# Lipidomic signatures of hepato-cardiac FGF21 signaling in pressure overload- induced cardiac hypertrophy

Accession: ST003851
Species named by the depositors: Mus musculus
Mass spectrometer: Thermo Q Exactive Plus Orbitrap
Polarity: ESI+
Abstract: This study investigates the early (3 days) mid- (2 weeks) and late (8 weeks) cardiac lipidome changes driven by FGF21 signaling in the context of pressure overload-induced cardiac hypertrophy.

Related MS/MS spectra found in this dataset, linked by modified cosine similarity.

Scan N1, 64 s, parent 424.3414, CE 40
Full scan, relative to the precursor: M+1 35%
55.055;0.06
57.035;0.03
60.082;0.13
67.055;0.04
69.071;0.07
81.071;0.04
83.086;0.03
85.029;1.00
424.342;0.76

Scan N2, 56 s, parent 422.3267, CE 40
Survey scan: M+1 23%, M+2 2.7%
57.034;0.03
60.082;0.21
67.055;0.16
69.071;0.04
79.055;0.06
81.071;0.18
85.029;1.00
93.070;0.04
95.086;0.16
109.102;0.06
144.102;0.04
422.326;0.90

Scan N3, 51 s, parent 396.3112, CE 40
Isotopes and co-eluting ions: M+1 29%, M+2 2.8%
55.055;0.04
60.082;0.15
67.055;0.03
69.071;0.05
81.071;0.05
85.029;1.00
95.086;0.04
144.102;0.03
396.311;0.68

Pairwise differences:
N1 = N3 +C2H4 (28.030)
N2 = N3 +C2H2 (26.016)

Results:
N3: [M+H]+ of CAR 16:2, C23H41NO4 (rule-based lipid annotation).
N1: Lipid CAR 18:2 (C25H45NO4, [M+H]+), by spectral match. Double-bond position and branching are not determined.
N2: C25H44NO4, [M]+: CAR 18:3 or an isomer (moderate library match).
